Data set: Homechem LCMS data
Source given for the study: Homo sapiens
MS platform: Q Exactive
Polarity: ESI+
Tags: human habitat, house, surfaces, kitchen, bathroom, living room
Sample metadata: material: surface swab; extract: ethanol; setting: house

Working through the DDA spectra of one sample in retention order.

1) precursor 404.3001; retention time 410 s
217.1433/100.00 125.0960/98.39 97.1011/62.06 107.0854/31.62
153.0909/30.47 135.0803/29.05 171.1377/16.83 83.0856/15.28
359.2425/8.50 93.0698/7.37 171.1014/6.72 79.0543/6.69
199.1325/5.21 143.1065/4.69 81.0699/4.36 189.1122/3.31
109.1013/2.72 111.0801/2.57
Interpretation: Peaks explained: 217.1433 C11H21O4+, 107.0854 C8H11+, 97.1011 C7H13+. Likely formula C21H38O6 ([M+NH4]+, ion C21H42NO6+). Confidence 0.99.
Candidates for C21H38O6 [M+NH4]+, with the chance of each: CCOC(=O)CCCCCCCOC(=O)CCCCCCCC(=O)OCC (in silico): 0.12 | CCOC(=O)CCCCCCCC(=O)OCCCCCCCCCC(=O)O (in silico): 0.07 | other: 0.81

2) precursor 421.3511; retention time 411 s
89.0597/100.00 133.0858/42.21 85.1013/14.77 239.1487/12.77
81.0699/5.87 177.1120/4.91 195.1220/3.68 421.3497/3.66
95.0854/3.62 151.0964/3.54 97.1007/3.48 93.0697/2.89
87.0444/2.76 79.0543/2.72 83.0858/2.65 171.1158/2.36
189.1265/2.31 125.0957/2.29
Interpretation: Fragments: 239.1487 C10H23O6+, 85.1013 C6H13+, 81.0699 C6H9+. Likely formula C23H48O6 ([M+H]+, ion C23H49O6+). Confidence 0.99.
Candidates for C23H48O6 [M+H]+, with the chance of each: 2-[2-[2-[2-(2-tridecoxyethoxy)ethoxy]ethoxy]ethoxy]ethanol, CCCCCCCCCCCCCOCCOCCOCCOCCOCCO: 0.30 | CCCCCCC(C)CCCCCOCCOCCOCCOCCOCCO (in silico): 0.03 | other: 0.67

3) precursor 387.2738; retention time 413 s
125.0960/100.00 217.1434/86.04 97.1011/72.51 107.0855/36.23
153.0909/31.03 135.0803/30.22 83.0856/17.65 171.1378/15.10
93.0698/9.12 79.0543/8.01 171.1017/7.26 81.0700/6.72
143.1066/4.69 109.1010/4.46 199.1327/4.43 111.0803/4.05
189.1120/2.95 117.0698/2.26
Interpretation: Assigned ions: 217.1434 C11H21O4+, 107.0855 C8H11+, 97.1011 C7H13+. Likely formula C21H38O6 ([M+H]+, ion C21H39O6+). Confidence 0.99.
Candidates for C21H38O6 [M+H]+, with the chance of each: CCOC(=O)CCCCCCCOC(=O)CCCCCCCC(=O)OCC (in silico): 0.15 | other: 0.85

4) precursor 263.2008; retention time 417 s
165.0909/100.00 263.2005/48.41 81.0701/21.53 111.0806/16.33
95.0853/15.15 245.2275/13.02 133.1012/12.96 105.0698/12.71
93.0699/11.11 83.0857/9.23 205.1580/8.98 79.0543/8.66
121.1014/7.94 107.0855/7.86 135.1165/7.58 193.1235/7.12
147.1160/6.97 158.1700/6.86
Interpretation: Peaks explained: 165.0909 C10H13O2+, 111.0806 C7H11O+, 81.0701 C6H9+. Ion formula C17H27O2+; adduct and structure open. Confidence 0.99.

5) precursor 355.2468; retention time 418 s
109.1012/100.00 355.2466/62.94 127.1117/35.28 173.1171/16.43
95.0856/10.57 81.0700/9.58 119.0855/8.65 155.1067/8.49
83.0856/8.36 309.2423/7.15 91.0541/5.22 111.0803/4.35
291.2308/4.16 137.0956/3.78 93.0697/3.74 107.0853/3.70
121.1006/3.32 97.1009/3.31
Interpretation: Peaks explained: 127.1117 C8H15O+, 109.1012 C8H13+. Ion formula C20H35O5+; adduct and structure open. Confidence 0.97.

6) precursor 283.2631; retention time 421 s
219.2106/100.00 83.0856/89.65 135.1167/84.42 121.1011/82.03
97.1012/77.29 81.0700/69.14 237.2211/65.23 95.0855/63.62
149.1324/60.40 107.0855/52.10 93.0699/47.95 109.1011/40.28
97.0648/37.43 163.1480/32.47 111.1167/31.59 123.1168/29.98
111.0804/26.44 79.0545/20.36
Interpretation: Assigned ions: 219.2106 C16H27+, 135.1167 C10H15+, 83.0856 C6H11+. [M+H]+ of C18H34O2. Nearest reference: FA 18:1; the fit is partial.

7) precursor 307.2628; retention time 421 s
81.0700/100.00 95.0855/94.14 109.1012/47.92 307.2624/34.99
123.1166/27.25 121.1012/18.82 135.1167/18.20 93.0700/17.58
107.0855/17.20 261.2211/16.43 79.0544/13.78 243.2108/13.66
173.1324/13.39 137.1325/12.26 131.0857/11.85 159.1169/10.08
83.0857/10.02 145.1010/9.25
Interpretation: Main product ions: 109.1012 C8H13+, 95.0855 C7H11+, 81.0700 C6H9+. Ion formula C20H35O2+; adduct and structure open. Class: Fatty Acyls. Confidence 1.00.

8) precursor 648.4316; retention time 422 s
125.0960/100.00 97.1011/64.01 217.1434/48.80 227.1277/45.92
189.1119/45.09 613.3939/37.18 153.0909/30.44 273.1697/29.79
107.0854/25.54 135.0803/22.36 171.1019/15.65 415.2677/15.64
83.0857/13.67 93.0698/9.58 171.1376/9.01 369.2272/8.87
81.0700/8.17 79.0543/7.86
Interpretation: Assigned ions: 217.1434 C11H21O4+, 97.1011 C7H13+. Likely formula C33H58O11 ([M+NH4]+, ion C33H62NO11+). Confidence 0.99.

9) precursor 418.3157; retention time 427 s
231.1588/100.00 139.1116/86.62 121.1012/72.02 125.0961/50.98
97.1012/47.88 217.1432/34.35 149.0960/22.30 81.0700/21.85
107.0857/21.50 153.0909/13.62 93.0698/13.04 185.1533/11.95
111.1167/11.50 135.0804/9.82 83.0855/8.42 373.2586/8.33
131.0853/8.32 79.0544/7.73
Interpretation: Assigned ions: 231.1588 C12H23O4+, 217.1432 C11H21O4+, 139.1116 C9H15O+, 97.1012 C7H13+. Likely formula C22H40O6 ([M+NH4]+, ion C22H44NO6+). Class: Fatty Acyls. Confidence 0.98.

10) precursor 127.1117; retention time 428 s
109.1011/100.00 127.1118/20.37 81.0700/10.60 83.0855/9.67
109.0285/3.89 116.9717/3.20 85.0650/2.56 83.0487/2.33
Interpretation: Assigned ions: 109.1011 C8H13+, 83.0855 C6H11+, 81.0700 C6H9+. Ion formula C8H15O+; adduct and structure open. Confidence 1.00.

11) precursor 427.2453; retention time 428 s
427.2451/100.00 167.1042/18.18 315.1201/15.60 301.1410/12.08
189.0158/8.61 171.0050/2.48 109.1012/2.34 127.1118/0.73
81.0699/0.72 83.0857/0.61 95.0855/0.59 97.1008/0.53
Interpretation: Fragments: 315.1201 C16H20NaO5+, 301.1410 C16H22NaO4+, 189.0158 C8H6NaO4+, 167.1042 C8H16NaO2+. Likely formula C24H36O5 ([M+Na]+, ion C24H36NaO5+). Confidence 0.98.
Candidates for C24H36O5 [M+Na]+, with the chance of each: CCCCC(CC)COC(=O)c1ccccc1C(=O)OCC(CC)CCC(C)=O (in silico): 0.08 | 2-O-octanoyl 1-O-octyl benzene-1,2-dicarboxylate, CCCCCCCCOC(=O)c1ccccc1C(=O)OC(=O)CCCCCCC: 0.05 | other: 0.87

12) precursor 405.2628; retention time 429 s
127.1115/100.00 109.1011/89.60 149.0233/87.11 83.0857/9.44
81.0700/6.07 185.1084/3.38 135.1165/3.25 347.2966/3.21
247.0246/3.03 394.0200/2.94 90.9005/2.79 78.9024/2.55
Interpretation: Fragments: 149.0233 C8H5O3+, 127.1115 C8H15O+, 109.1011 C8H13+. Likely formula C24H36O5 ([M+H]+, ion C24H37O5+). Confidence 0.98.

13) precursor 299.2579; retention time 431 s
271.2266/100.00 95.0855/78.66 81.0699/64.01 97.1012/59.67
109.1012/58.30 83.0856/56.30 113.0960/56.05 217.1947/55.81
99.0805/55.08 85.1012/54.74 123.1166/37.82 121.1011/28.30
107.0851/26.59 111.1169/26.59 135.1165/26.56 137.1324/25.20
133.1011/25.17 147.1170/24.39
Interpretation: Fragments: 271.2266 C16H31O3+, 109.1012 C8H13+, 97.1012 C7H13+, 95.0855 C7H11+, 83.0856 C6H11+, 81.0699 C6H9+. Likely formula C18H34O3 ([M+H]+, ion C18H35O3+). Confidence 0.98.

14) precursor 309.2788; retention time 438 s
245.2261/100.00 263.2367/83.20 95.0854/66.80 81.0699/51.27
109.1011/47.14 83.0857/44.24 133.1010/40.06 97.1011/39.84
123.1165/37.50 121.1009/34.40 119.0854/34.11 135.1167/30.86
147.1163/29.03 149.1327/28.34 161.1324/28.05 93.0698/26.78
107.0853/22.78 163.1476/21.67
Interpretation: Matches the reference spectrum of FA 18:2 ethyl ester: C20H36O2, ion [M+H]+.

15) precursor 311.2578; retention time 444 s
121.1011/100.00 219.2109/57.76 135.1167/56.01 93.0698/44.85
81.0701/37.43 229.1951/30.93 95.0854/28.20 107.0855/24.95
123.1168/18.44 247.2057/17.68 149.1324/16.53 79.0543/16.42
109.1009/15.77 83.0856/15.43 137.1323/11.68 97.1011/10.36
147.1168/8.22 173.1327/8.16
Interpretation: Assigned ions: 229.1951 C17H25+, 219.2109 C16H27+, 135.1167 C10H15+, 95.0854 C7H11+, 93.0698 C7H9+, 81.0701 C6H9+. Ion formula C19H35O3+; adduct and structure open. Confidence 1.00.

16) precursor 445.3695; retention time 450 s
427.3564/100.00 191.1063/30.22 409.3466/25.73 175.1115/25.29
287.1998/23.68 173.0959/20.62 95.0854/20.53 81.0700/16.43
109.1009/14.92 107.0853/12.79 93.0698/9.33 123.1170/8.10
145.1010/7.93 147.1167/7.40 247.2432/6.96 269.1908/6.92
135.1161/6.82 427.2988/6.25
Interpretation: Fragment formulas: 427.3564 C29H47O2+, 409.3466 C29H45O+, 287.1998 C19H27O2+, 191.1063 C12H15O2+, 175.1115 C12H15O+, 173.0959 C12H13O+. Ion formula C29H49O3+; adduct and structure open. Class: Steroids and steroid derivatives. Confidence 1.00.

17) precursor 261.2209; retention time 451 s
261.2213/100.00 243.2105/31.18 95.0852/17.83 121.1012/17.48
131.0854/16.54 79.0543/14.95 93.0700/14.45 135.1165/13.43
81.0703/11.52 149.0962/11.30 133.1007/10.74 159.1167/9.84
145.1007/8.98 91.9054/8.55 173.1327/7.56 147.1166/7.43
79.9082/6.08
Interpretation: Assigned ions: 243.2105 C18H27+, 131.0854 C10H11+, 95.0852 C7H11+. Ion formula C18H29O+; adduct and structure open. Confidence 1.00.

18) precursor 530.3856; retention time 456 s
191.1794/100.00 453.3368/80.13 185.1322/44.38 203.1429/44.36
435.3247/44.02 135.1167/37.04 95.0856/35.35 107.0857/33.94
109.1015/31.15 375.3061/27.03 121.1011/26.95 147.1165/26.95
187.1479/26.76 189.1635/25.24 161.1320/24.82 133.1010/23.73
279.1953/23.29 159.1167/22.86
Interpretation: Likely formula C32H48O5 ([M+NH4]+, ion C32H52NO5+). Confidence 0.97.

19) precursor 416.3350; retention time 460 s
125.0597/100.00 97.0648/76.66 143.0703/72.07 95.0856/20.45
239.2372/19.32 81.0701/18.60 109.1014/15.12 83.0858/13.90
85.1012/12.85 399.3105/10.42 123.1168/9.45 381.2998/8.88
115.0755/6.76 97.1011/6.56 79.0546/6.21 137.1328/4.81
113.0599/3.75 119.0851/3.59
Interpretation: Assigned ions: 239.2372 C16H31O+, 143.0703 C7H11O3+, 125.0597 C7H9O2+, 97.0648 C6H9O+, 95.0856 C7H11+, 81.0701 C6H9+. Likely formula C23H42O5 ([M+NH4]+, ion C23H46NO5+). Class: Fatty Acyls. Confidence 0.99.

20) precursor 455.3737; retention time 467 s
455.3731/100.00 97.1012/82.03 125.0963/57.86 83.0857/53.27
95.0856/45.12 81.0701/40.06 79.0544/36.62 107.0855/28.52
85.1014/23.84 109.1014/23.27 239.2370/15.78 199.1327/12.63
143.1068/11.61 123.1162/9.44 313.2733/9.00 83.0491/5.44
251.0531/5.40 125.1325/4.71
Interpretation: Best ion formula, uncertain: C27H51O5+. This ion alone may not settle the call. Confidence 0.85.

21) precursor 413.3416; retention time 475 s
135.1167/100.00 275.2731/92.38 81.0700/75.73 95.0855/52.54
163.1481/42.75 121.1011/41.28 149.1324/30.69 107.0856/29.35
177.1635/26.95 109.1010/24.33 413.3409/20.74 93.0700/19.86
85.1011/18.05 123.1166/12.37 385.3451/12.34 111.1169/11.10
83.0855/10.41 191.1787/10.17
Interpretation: Peaks explained: 275.2731 C20H35+, 135.1167 C10H15+, 95.0855 C7H11+, 81.0700 C6H9+. Ion formula C28H45O2+; adduct and structure open. Confidence 0.96.

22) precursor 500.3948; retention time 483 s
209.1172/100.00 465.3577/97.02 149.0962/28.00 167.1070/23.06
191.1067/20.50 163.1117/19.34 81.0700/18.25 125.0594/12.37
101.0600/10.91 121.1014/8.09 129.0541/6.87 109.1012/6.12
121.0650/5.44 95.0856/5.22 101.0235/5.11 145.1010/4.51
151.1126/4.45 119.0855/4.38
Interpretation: Fragment formulas: 465.3577 C28H49O5+, 209.1172 C12H17O3+, 149.0962 C10H13O+. Likely formula C28H50O6 ([M+NH4]+, ion C28H54NO6+). Confidence 0.98.

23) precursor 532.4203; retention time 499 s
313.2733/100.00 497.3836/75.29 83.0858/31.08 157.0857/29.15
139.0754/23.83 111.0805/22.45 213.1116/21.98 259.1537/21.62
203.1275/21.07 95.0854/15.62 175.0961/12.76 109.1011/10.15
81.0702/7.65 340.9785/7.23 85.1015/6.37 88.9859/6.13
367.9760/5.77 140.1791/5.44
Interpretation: Assigned ions: 497.3836 C29H53O6+, 313.2733 C19H37O3+, 157.0857 C8H13O3+, 83.0858 C6H11+. Best ion formula, uncertain: C29H58NO7+.

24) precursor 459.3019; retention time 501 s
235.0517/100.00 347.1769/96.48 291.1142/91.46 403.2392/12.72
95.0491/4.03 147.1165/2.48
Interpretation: Likely formula C28H43O3P ([M+H]+, ion C28H44O3P+). Confidence 0.90.
Candidates for C28H43O3P [M+H]+, with the chance of each: bis(2,4-ditert-butylphenyl) hydrogen phosphite, CC(C)(C)c1ccc(OP(O)Oc2ccc(C(C)(C)C)cc2C(C)(C)C)c(C(C)(C)C)c1: 0.49 | bis(3,5-ditert-butylphenyl) hydrogen phosphite, CC(C)(C)c1cc(OP(O)Oc2cc(C(C)(C)C)cc(C(C)(C)C)c2)cc(C(C)(C)C)c1: 0.03 | bis(3,4-ditert-butylphenyl) hydrogen phosphite, CC(C)(C)c1ccc(OP(O)Oc2ccc(C(C)(C)C)c(C(C)(C)C)c2)cc1C(C)(C)C: 0.03 | other: 0.45

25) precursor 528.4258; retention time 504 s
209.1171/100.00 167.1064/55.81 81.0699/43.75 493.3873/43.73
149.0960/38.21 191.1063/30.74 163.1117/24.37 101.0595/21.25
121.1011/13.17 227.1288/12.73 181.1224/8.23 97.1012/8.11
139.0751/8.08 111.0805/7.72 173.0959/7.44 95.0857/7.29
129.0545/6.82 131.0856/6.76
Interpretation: Main product ions: 209.1171 C12H17O3+, 167.1064 C10H15O2+, 81.0699 C6H9+. Ion formula C30H58NO6+; adduct and structure open. Confidence 0.98.

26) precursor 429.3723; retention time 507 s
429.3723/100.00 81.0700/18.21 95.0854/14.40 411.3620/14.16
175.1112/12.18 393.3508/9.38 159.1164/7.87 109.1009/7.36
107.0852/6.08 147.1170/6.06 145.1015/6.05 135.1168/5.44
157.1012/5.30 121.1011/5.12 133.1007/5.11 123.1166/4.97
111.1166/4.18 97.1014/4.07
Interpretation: Fragments: 411.3620 C29H47O+, 95.0854 C7H11+, 81.0700 C6H9+. Likely formula C29H48O2 ([M+H]+, ion C29H49O2+). Class: Steroids and steroid derivatives. Confidence 0.85.
Candidates for C29H48O2 [M+H]+, with the chance of each: CCC(CCC(C)C1CCC2C3C(=O)C=C4CC(O)CCC4(C)C3CCC12C)C(C)C: 0.24 | 6alpha-hydroxystigmast-4-en-3-one, CCC(CCC(C)C1CCC2C3CC(O)C4=CC(=O)CCC4(C)C3CCC12C)C(C)C: 0.10 | CCC(CCC(C)C1CCC2C3C(C=O)=C4CC(O)CCC4(C)C3CCC12C)C(C)C: 0.05 | other: 0.61

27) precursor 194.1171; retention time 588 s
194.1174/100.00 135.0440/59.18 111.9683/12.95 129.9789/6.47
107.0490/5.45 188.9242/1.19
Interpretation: Assigned ions: 135.0440 C8H7O2+, 107.0490 C7H7O+. Ion formula C11H16NO2+; adduct and structure open. Confidence 1.00.
Candidates for C11H16NO2 [M]+, with the chance of each: (4-carboxyphenyl)methyl-trimethylazanium, C[N+](C)(C)Cc1ccc(C(=O)O)cc1: 0.32 | other: 0.68
